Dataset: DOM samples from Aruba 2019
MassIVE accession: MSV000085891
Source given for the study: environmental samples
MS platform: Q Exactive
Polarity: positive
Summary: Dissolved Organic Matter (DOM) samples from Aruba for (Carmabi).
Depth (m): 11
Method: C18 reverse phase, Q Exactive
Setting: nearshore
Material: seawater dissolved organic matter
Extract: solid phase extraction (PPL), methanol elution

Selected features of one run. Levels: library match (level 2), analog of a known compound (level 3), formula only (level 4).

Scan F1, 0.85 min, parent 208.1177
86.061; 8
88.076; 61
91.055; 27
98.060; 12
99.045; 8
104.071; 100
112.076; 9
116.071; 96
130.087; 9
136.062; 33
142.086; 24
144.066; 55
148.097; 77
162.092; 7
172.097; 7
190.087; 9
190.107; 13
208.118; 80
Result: Ion formula C8H18NO5+; adduct and structure open. (p = 0.99).
Peaks: 208.118 precursor; 190.107 C8H16NO4+ (loss of H2O); 172.097 C8H14NO3+ (loss of 2 H2O); 148.097 C6H14NO3+ (loss of C2H4O2); 144.066 C6H10NO3+ (loss of C2H8O2); 142.086 C7H12NO2+ (loss of CH6O3); 130.087 C6H12NO2+ (loss of C2H6O3); 116.071 C5H10NO2+ (loss of C3H8O3); 112.076 C6H10NO+ (loss of C2H8O4); 104.071 C4H10NO2+; 99.045 C5H7O2+; 98.060 C5H8NO+; 91.055 C7H7+; 88.076 C4H10NO+; 86.061 C4H8NO+

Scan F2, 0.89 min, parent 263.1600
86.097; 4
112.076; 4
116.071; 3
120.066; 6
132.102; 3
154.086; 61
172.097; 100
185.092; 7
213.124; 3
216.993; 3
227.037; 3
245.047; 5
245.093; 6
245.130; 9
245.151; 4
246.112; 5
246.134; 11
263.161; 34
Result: Ion C11H23N2O5+, likely [M+H]+ of C11H22N2O5; structure open. (p = 0.83).
Peaks: 263.161 precursor; 246.134 C11H20NO5+ (loss of NH3); 245.151 C11H21N2O4+ (loss of H2O); 185.092 C8H13N2O3+ (loss of C3H10O2); 172.097 C8H14NO3+ (loss of C3H9NO2); 154.086 C8H12NO2+; 120.066 C4H10NO3+; 112.076 C6H10NO+

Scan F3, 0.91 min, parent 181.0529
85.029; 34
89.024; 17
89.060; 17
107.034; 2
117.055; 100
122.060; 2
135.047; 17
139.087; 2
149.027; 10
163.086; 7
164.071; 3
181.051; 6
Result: Ion C6H13O4S+, likely [M+H]+ of C6H12O4S; structure open. (p = 0.90).
Peaks: 149.027 C5H9O3S+ (loss of CH4O); 135.047 C5H11O2S+ (loss of CH2O2); 117.055 C5H9O3+ (loss of CH4OS); 89.060 C4H9O2+ (loss of C2H4O2S); 89.024 C3H5O3+ (loss of C3H8OS); 85.029 C4H5O2+ (loss of C2H8O2S)

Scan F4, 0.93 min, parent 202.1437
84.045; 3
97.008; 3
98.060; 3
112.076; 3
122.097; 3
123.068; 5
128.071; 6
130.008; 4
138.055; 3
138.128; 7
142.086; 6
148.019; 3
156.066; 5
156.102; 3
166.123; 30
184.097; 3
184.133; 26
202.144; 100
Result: Ion C10H20NO3+, likely [M+H]+ of C10H19NO3; structure open. (p = 0.88).
Peaks: 202.144 precursor; 184.133 C10H18NO2+ (loss of H2O); 166.123 C10H16NO+ (loss of 2 H2O); 156.102 C8H14NO2+ (loss of C2H6O); 142.086 C7H12NO2+ (loss of C3H8O); 138.128 C9H16N+ (loss of CH2O2 + H2O); 128.071 C6H10NO2+ (loss of C4H10O); 123.068 C7H9NO+•; 122.097 C8H12N+ (loss of C2H8O3); 112.076 C6H10NO+ (loss of C4H10O2); 98.060 C5H8NO+; 84.045 C4H6NO+

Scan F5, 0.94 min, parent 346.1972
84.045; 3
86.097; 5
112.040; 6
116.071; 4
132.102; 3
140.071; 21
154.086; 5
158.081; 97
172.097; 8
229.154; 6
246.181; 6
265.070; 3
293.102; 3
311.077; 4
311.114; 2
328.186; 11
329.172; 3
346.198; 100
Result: Ion C15H28N3O6+, likely [M+H]+ of C15H27N3O6; structure open. (p = 0.97).
Peaks: 346.198 precursor; 328.186 C15H26N3O5+ (loss of H2O); 246.181 C11H24N3O3+; 229.154 C11H21N2O3+; 172.097 C8H14NO3+; 158.081 C7H12NO3+; 154.086 C8H12NO2+; 140.071 C7H10NO2+; 112.040 C5H6NO2+; 86.097 C5H12N+
Chance of each structure for C15H27N3O6 [M+H]+: O=C(O)CCC(=O)NCCCCNCCCNC(=O)CCC(=O)O (in silico): 22%; not listed: 78%

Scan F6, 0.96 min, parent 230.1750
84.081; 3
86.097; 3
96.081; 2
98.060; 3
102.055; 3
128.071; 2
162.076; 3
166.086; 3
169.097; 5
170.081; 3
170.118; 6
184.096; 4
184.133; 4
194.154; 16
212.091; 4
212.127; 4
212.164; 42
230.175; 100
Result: Ion C12H24NO3+, likely [M+H]+ of C12H23NO3; structure open. (p = 0.90).
Peaks: 230.175 precursor; 212.164 C12H22NO2+ (loss of H2O); 194.154 C12H20NO+ (loss of 2 H2O); 184.133 C10H18NO2+ (loss of C2H6O); 170.118 C9H16NO2+ (loss of C3H8O); 128.071 C6H10NO2+; 102.055 C4H8NO2+; 98.060 C5H8NO+; 96.081 C6H10N+; 86.097 C5H12N+; 84.081 C5H10N+

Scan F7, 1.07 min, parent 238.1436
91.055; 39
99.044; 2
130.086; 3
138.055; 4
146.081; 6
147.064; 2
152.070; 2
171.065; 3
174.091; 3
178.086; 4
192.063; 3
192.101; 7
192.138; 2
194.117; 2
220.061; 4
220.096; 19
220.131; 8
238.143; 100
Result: Ion C13H20NO3+, likely [M+H]+ of C13H19NO3; structure open. (p = 0.91).
Peaks: 238.143 precursor; 194.117 C11H16NO2+ (loss of C2H4O); 192.138 C12H18NO+ (loss of CH2O2); 178.086 C10H12NO2+ (loss of C3H8O); 174.091 C11H12NO+ (loss of C2H8O2); 152.070 C8H10NO2+ (loss of C5H10O); 146.081 C6H12NO3+ (loss of C7H8); 138.055 C7H8NO2+; 130.086 C6H12NO2+; 99.044 C5H7O2+; 91.055 C7H7+

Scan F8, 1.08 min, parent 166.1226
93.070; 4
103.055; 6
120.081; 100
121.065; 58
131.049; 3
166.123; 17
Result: Ion formula C10H16NO+; adduct and structure open. (p = 1.00).
Peaks: 166.123 precursor; 121.065 C8H9O+ (loss of C2H7N); 120.081 C8H10N+ (loss of C2H6O); 103.055 C8H7+ (loss of C2H9NO)

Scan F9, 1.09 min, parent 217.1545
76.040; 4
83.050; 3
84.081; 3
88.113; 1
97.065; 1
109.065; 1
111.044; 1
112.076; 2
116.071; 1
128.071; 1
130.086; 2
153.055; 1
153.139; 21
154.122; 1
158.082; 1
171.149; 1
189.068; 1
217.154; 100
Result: Ion C10H21N2O3+, likely [M+H]+ of C10H20N2O3; structure open. (p = 0.83).
Peaks: 217.154 precursor; 171.149 C9H19N2O+ (loss of CH2O2); 158.082 C7H12NO3+ (loss of C3H9N); 154.122 C9H16NO+ (loss of CH5NO2); 153.139 C9H17N2+ (loss of CH2O2 + H2O); 130.086 C6H12NO2+ (loss of C4H9NO); 128.071 C6H10NO2+ (loss of C4H11NO); 116.071 C5H10NO2+; 112.076 C6H10NO+; 111.044 C6H7O2+; 88.113 C5H14N+; 84.081 C5H10N+; 83.050 C5H7O+; 76.040 C2H6NO2+

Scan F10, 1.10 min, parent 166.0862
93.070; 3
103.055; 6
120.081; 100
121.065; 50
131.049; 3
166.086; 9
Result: [M+H]+ of C9H11NO2. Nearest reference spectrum Phenylalanine, c1ccc(CC(N)C(=O)O)cc1; the fit is partial, so an isomer is as likely.
Peaks: 166.086 precursor; 131.049 C9H7O+ (loss of H2O + NH3); 120.081 C8H10N+ (loss of CH2O2); 103.055 C8H7+ (loss of CH5NO2); 93.070 C7H9+ (loss of C2H3NO2)

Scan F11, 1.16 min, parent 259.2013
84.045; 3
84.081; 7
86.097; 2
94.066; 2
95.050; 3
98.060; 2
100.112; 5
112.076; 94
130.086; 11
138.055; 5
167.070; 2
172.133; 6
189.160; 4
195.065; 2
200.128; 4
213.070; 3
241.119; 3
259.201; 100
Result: Ion formula C13H27N2O3+; adduct and structure open. (p = 0.98).
Peaks: 259.201 precursor; 200.128 C10H18NO3+ (loss of C3H9N); 189.160 C9H21N2O2+ (loss of C4H6O); 172.133 C9H18NO2+ (loss of C4H9NO); 138.055 C7H8NO2+; 130.086 C6H12NO2+; 112.076 C6H10NO+; 100.112 C6H14N+; 84.081 C5H10N+

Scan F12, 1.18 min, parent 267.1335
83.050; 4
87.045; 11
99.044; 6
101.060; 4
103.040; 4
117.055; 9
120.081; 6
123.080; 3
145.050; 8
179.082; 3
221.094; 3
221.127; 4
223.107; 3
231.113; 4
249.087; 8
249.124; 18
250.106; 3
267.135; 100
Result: Ion formula C13H19N2O4+; adduct and structure open. (p = 0.93).
Peaks: 267.135 precursor; 249.124 C13H17N2O3+ (loss of H2O); 231.113 C13H15N2O2+ (loss of 2 H2O); 223.107 C11H15N2O3+ (loss of C2H4O); 179.082 C9H11N2O2+ (loss of C4H8O2); 145.050 C6H9O4+; 123.080 C8H11O+; 120.081 C8H10N+; 117.055 C5H9O3+; 103.040 C4H7O3+; 101.060 C5H9O2+; 99.044 C5H7O2+; 87.045 C4H7O2+; 83.050 C5H7O+

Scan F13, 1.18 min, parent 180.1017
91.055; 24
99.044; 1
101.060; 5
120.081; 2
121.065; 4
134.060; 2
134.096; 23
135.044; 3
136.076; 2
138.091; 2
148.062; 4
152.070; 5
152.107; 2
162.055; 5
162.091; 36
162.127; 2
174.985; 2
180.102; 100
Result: Ion C10H14NO2+, likely [M+H]+ of C10H13NO2; structure open. (p = 0.91).
Peaks: 180.102 precursor; 162.091 C10H12NO+ (loss of H2O); 152.107 C9H14NO+ (loss of CO); 152.070 C8H10NO2+ (loss of C2H4); 138.091 C8H12NO+ (loss of C2H2O); 136.076 C8H10NO+ (loss of C2H4O); 135.044 C8H7O2+ (loss of C2H7N); 134.096 C9H12N+ (loss of CH2O2); 134.060 C8H8NO+ (loss of C2H6O); 121.065 C8H9O+ (loss of C2H5NO); 120.081 C8H10N+ (loss of C2H4O2); 101.060 C5H9O2+ (loss of C5H5N); 91.055 C7H7+ (loss of C3H7NO2)
Chance of each structure for C10H13NO2 [M+H]+: 2-(benzylamino)propanoic acid, CC(NCc1ccccc1)C(=O)O: 33%; not listed: 67%

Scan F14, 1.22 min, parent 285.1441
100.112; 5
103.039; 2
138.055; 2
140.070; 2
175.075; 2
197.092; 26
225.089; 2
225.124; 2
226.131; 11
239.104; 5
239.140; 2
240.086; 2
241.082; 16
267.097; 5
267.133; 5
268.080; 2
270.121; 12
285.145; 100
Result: Ion C13H21N2O5+, likely [M+H]+ of C13H20N2O5; structure open. (p = 0.96).
Peaks: 285.145 precursor; 270.121 C12H18N2O5+•; 241.082 C10H13N2O5+ (loss of C3H8); 240.086 C11H14NO5+ (loss of C2H7N); 239.140 C12H19N2O3+ (loss of CH2O2); 226.131 C11H18N2O3+•; 225.124 C11H17N2O3+ (loss of C2H4O2); 197.092 C9H13N2O3+ (loss of C4H8O2); 175.075 C11H11O2+; 140.070 C7H10NO2+; 138.055 C7H8NO2+; 103.039 C4H7O3+; 100.112 C6H14N+
Chance of each structure for C13H20N2O5 [M+H]+: Palythene, CC=CNC1=C(OC)C(=NCC(=O)O)CC(O)(CO)C1: 31%; not listed: 69%

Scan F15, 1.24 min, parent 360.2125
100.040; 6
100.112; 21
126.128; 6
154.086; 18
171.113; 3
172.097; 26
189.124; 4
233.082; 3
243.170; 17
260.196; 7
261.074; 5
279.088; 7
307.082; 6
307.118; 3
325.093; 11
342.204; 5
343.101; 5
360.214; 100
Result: Ion formula C16H30N3O6+; adduct and structure open. (p = 0.98).
Peaks: 360.214 precursor; 260.196 C12H26N3O3+; 243.170 C12H23N2O3+; 189.124 C8H17N2O3+; 172.097 C8H14NO3+; 171.113 C8H15N2O2+; 154.086 C8H12NO2+; 126.128 C8H16N+; 100.112 C6H14N+; 100.040 C4H6NO2+

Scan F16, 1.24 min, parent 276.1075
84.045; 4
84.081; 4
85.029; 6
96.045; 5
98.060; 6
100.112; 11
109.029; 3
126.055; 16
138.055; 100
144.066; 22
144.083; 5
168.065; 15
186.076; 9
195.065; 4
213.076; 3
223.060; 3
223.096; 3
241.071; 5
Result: Ion formula C11H18NO7+; adduct and structure open. (p = 1.00).
Peaks: 241.071 C11H13O6+ (loss of H2O + NH3); 186.076 C8H12NO4+ (loss of C3H6O3); 168.065 C8H10NO3+; 144.066 C6H10NO3+; 138.055 C7H8NO2+; 126.055 C6H8NO2+; 100.112 C6H14N+; 98.060 C5H8NO+; 96.045 C5H6NO+; 85.029 C4H5O2+

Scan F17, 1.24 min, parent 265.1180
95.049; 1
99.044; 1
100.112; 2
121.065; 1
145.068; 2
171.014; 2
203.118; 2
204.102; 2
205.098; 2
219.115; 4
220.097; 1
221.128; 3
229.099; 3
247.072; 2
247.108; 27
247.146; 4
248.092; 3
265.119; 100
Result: Ion formula C13H17N2O4+; adduct and structure open. (p = 1.00).
Peaks: 265.119 precursor; 248.092 C13H14NO4+ (loss of NH3); 247.108 C13H15N2O3+ (loss of H2O); 221.128 C12H17N2O2+ (loss of CO2); 220.097 C12H14NO3+ (loss of CH3NO); 205.098 C11H13N2O2+ (loss of C2H4O2); 204.102 C12H14NO2+ (loss of CH3NO2); 203.118 C12H15N2O+ (loss of CH2O3); 121.065 C8H9O+; 99.044 C5H7O2+; 95.049 C6H7O+

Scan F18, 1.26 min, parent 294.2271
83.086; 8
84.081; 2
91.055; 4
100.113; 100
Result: Ion C14H32NO5+, likely [M+H]+ of C14H31NO5; structure open. Likely class: Organooxygen compounds. (p = 0.99).
Peaks: 100.113 C6H14N+; 91.055 C7H7+; 83.086 C6H11+
Chance of each structure for C14H31NO5 [M+H]+: NCCCCCCOCCOCCOCCOCCO (in silico): 14%; not listed: 86%

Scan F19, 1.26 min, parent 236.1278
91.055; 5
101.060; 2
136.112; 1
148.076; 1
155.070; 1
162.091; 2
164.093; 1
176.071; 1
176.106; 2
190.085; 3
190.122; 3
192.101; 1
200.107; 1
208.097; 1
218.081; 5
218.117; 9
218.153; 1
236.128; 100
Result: Ion formula C13H18NO3+; adduct and structure open. (p = 1.00).
Peaks: 236.128 precursor; 218.117 C13H16NO2+ (loss of H2O); 208.097 C11H14NO3+ (loss of C2H4); 200.107 C13H14NO+ (loss of 2 H2O); 176.106 C11H14NO+ (loss of C2H4O2); 176.071 C10H10NO2+ (loss of C3H8O); 162.091 C10H12NO+ (loss of C3H6O2); 155.070 C8H11O3+ (loss of C5H7N); 148.076 C9H10NO+ (loss of C4H8O2); 136.112 C9H14N+; 101.060 C5H9O2+; 91.055 C7H7+

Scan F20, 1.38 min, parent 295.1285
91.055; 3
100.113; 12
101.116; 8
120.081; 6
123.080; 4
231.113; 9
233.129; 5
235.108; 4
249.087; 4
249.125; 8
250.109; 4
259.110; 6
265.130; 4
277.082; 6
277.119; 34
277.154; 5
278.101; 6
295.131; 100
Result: Ion formula C14H19N2O5+; adduct and structure open. (p = 1.00).
Peaks: 295.131 precursor; 277.119 C14H17N2O4+ (loss of H2O); 249.125 C13H17N2O3+ (loss of CH2O2); 249.087 C12H13N2O4+ (loss of C2H6O); 235.108 C12H15N2O3+ (loss of C2H4O2); 233.129 C13H17N2O2+ (loss of CH2O3); 231.113 C13H15N2O2+ (loss of CH2O2 + H2O); 123.080 C8H11O+; 120.081 C8H10N+; 100.113 C6H14N+; 91.055 C7H7+
